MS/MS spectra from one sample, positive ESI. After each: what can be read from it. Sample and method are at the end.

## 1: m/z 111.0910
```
53.0404   0.014
56.0523   0.014
67.0587   0.007
68.0501   0.006 [C4H6N+ (loss of C2H5N)]
69.0533   0.006
70.0660   0.113 [C4H8N+ (loss of C2H3N)]
80.0488   0.006 [C5H6N+ (loss of CH5N)]
81.0440   0.016 [C4H5N2+ (loss of C2H6)]
82.0623   0.009
83.0589   0.066
84.0818   0.013 [C5H10N+ (loss of HCN)]
93.0484   0.011
94.0651   0.018 [C6H8N+ (loss of NH3)]
95.0607   0.049 [C5H7N2+ (loss of CH4)]
96.0663   0.093
109.0380   0.008
111.0909   1.000 [C6H11N2+ precursor]
```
Composition C6H11N2+; not identified further. RT = 8 s

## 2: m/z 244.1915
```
79.0539   0.033
81.0728   0.041
83.0873   0.034
93.0693   0.030
107.0849   0.052 [C8H11+]
109.1046   0.038
121.1016   0.043 [C9H13+]
149.1345   0.035
163.1493   0.105
167.1090   0.043
169.0823   0.031
173.1345   0.031
180.1740   0.163 [C12H22N+ (loss of CH2O2 + H2O)]
181.1587   0.069 [C12H21O+ (loss of CH5NO2)]
191.1416   0.044 [C13H19O+ (loss of 2 H2O + NH3)]
195.1008   0.040
208.1704   0.366 [C13H22NO+ (loss of 2 H2O)]
209.1180   0.105
209.1550   0.185 [C13H21O2+ (loss of H2O + NH3)]
226.1797   1.000 [C13H24NO2+ (loss of H2O)]
227.1313   0.102
227.1653   0.114 [C13H23O3+ (loss of NH3)]
227.1886   0.032
244.1926   0.246 [C13H26NO3+ precursor]
```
Likely formula C13H25NO3 ([M+H]+, ion C13H26NO3+). Class: Fatty Acyls. RT = 26 s.
Ranked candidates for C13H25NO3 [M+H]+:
13-amino-13-oxotridecanoic acid, NC(=O)CCCCCCCCCCCC(=O)O (in silico): 21%
none of these: 79%

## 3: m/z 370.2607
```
88.1137   0.058
95.0887   0.050
121.0975   0.061
131.0864   0.124 [C10H11+]
135.0809   0.050 [C9H11O+]
143.0855   0.051 [C11H11+]
147.0805   0.068 [C10H11O+]
149.0961   0.070 [C10H13O+]
155.0814   0.064
159.0790   0.062
163.0780   0.075
169.1001   0.049 [C13H13+]
171.1156   0.060 [C13H15+]
177.0905   0.059 [C11H13O2+]
183.1096   0.068
187.1437   0.064
201.1242   0.052
207.1023   0.051
215.1431   0.102
233.1544   0.241
239.1890   0.060
245.1833   0.050
253.1966   0.115 [C19H25+]
255.1706   0.088
257.1875   0.132
271.2046   0.175 [C19H27O+ (loss of CH9NO4)]
273.1907   0.069
275.2017   0.072 [C18H27O2+ (loss of C2H9NO3)]
281.1880   0.154 [C20H25O+ (loss of H11NO4)]
289.2138   0.079 [C19H29O2+ (loss of CH7NO3)]
299.2023   0.736 [C20H27O2+ (loss of H9NO3)]
317.2103   0.689 [C20H29O3+ (loss of 2 H2O + NH3)]
335.2205   0.701 [C20H31O4+ (loss of H2O + NH3)]
352.2466   0.074 [C20H34NO4+ (loss of H2O)]
353.2375   0.200
370.2579   1.000 [C20H36NO5+ precursor]
```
Composition C20H36NO5+; not identified further. RT = 27 s

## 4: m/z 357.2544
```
59.0620   0.018
81.0695   0.012 [C6H9+]
115.0745   0.007 [C6H11O2+]
119.0854   0.014 [C9H11+]
123.1169   0.084 [C9H15+]
145.1027   0.017
173.0957   0.046 [C12H13O+]
185.1329   0.007 [C14H17+]
201.0890   0.035
218.1197   0.039
237.1622   0.007 [C18H21+]
239.1446   0.015 [C17H19O+]
256.1731   0.008
284.1650   0.160 [C18H22NO2+ (loss of C4H11N)]
322.2386   0.006
325.1526   0.007
338.9554   0.009
339.2445   0.008 [C22H31N2O+ (loss of H2O)]
340.1766   0.005
340.2121   0.010
340.2318   0.015
340.3597   0.009
357.2539   1.000 [C22H33N2O2+ precursor]
```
Tentative composition C22H33N2O2+. RT = 29 s

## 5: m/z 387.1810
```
105.0698   0.969 [C8H9+]
119.0491   0.030
121.0648   0.120 [C8H9O+]
267.1223   0.053 [C14H19O5+]
281.1022   0.038
387.1812   1.000 [C22H27O6+ precursor]
```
Composition C22H27O6+; not identified further. RT = 29 s

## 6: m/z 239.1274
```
59.0512   0.107
77.0399   0.104
105.0333   0.451 [C7H5O+]
117.0889   0.033
163.0752   1.000 [C10H11O2+ (loss of C3H8O2)]
221.1614   0.034
239.1301   0.460 [C13H19O4+ precursor]
```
Likely formula C13H18O4 ([M+H]+, ion C13H19O4+). RT = 31 s.
Ranked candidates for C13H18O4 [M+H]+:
1-(2-hydroxypropoxy)propan-2-yl benzoate, CC(O)COCC(C)OC(=O)c1ccccc1: 9%
1-(1-hydroxypropan-2-yloxy)propan-2-yl benzoate, CC(CO)OCC(C)OC(=O)c1ccccc1: 5%
2-(2-hydroxypropoxy)propyl benzoate, CC(O)COC(C)COC(=O)c1ccccc1: 3%
3-(3-hydroxypropoxy)propyl benzoate, O=C(OCCCOCCCO)c1ccccc1: 3%
none of these: 80%

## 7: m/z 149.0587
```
51.0272   0.057
65.0411   0.887
77.0403   0.702
93.0343   0.548 [C6H5O+ (loss of C3H4O)]
105.0346   0.895 [C7H5O+ (loss of C2H4O)]
121.0291   0.993 [C7H5O2+ (loss of C2H4)]
149.0584   1.000 [C9H9O2+ precursor]
```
Composition C9H9O2+; not identified further. RT = 41 s.
Ranked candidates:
2-Hydroxyethyl benzoate, O=C(OCCO)c1ccccc1 as [M+H-H2O]+: 39%
2-phenyl-1,3-dioxolan-2-ol, OC1(c2ccccc2)OCCO1 as [M+H-H2O]+: 6%
Vinyl benzoate, C=COC(=O)c1ccccc1 as [M+H]+: 6%
Cinnamic acid, O=C(O)C=Cc1ccccc1 as [M+H]+: 4%
none of these: 45%

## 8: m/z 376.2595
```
57.0729   0.020
125.0706   0.012 [C6H9N2O+]
126.0552   0.011 [C6H8NO2+]
191.1174   0.011 [C11H15N2O+]
208.1438   0.014 [C11H18N3O+]
209.1280   0.072 [C11H17N2O2+]
210.1120   0.009 [C11H16NO3+]
218.1288   0.034 [C12H16N3O+]
219.1128   0.017 [C12H15N2O2+]
274.1923   0.006
275.1755   0.073 [C16H23N2O2+]
292.2024   0.106 [C16H26N3O2+ (loss of C5H8O)]
293.1868   0.114 [C16H25N2O3+ (loss of C5H9N)]
302.1866   0.196 [C17H24N3O2+ (loss of C4H10O)]
343.2250   0.008
358.2487   0.034 [C21H32N3O2+ (loss of H2O)]
376.2595   1.000 [C21H34N3O3+ precursor]
```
Composition C21H34N3O3+; not identified further. RT = 41 s

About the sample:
Organism or sample type: Mus musculus
Study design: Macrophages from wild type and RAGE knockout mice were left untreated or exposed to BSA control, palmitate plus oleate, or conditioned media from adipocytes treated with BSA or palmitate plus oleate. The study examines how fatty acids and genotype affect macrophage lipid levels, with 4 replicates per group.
Material: macrophages
Method: QTOF positive mode
Treatment: adipocyte conditioned medium, BSA
Genotype: wild type
Project: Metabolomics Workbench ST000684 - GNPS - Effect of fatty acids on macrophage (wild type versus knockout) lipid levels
